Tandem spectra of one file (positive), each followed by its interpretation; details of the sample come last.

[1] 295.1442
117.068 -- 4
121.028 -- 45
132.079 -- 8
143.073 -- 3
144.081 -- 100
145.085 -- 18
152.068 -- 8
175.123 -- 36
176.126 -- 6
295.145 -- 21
Peaks explained: 175.123 C11H15N2+, 144.081 C10H10N+, 121.028 C7H5O2+. C18H19N2O2+; most likely C18H18N2O2 as [M+H]+. No structure assigned. Retention 3.9 min.
Possible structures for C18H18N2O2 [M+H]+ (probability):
- 0.16 CN(CCc1c[nH]c2ccccc12)C(=O)c1ccccc1O (in silico)
- 0.84 not listed

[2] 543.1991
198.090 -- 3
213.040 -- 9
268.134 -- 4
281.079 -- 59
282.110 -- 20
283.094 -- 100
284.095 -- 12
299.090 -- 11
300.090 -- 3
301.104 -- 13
Fragments: 301.104 C15H18NaO5+, 299.090 C17H15O5+, 283.094 C15H16NaO4+, 281.079 C17H13O4+. The ion is C30H32NaO8+. Retention 3.9 min.

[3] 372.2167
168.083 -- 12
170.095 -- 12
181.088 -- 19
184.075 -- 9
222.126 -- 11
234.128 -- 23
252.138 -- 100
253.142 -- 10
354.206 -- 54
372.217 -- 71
Main product ions: 354.206 C22H28NO3+, 252.138 C17H18NO+. The ion is C22H30NO4+. Retention 4.2 min.

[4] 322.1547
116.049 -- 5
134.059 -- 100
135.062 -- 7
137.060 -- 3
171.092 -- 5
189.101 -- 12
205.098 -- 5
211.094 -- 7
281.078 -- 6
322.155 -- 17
Assigned ions: 189.101 C11H13N2O+, 134.059 C8H8NO+, 116.049 C8H6N+. C19H20N3O2+; most likely C19H19N3O2 as [M+H]+. No structure assigned. Retention 4.7 min.
Possible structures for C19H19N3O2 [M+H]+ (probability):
- 0.13 CNc1ccccc1C(=O)N1CCOC(c2cccc(C#N)c2)C1 (in silico)
- 0.87 not listed

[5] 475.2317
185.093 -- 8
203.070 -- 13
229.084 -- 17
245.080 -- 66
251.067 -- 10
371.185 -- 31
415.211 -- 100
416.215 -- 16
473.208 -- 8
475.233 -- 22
Peaks explained: 415.211 C24H31O6+, 371.185 C22H27O5+, 245.080 C14H13O4+. The ion is C26H35O8+. Retention 5.0 min.

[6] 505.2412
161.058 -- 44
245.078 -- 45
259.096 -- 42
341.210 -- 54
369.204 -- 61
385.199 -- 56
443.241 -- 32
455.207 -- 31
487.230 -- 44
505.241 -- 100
Fragment formulas: 385.199 C23H29O5+, 369.204 C23H29O4+, 341.210 C22H29O3+. C27H37O9+; most likely C27H36O9 as [M+H]+. No structure assigned. Retention 5.0 min.

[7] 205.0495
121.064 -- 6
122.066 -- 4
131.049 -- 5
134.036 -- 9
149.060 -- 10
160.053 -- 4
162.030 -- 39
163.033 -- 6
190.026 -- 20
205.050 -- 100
Fragments: 149.060 C9H9O2+, 131.049 C9H7O+, 121.064 C8H9O+. The ion is C11H9O4+. Retention 5.1 min.
Possible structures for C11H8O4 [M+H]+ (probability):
- 0.06 4-methoxyfuro[2,3-f][1]benzofuran-8-ol, COc1c2ccoc2c(O)c2ccoc12
- 0.03 8-hydroxy-4-methoxynaphthalene-1,2-dione, COC1=CC(=O)C(=O)c2c(O)cccc21
- 0.03 7-hydroxy-4-methoxynaphthalene-1,2-dione, COC1=CC(=O)C(=O)c2cc(O)ccc21
- 0.88 not listed

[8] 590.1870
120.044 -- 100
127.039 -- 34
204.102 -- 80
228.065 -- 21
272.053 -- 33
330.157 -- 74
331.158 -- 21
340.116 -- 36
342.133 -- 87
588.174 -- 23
Fragment formulas: 228.065 C13H10NO3+, 120.044 C7H6NO+. Formula C27H24FN9O6 ([M+H]+), rings plus double bonds: 20. No structure assigned. Retention 5.2 min.

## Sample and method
Source: Citrus sinensis
Acquired on: maXis 4G
Preparation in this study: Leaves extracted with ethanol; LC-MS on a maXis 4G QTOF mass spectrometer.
Method: maXis 4G LC-MS
Material: leaf
Extract: ethanol
Study: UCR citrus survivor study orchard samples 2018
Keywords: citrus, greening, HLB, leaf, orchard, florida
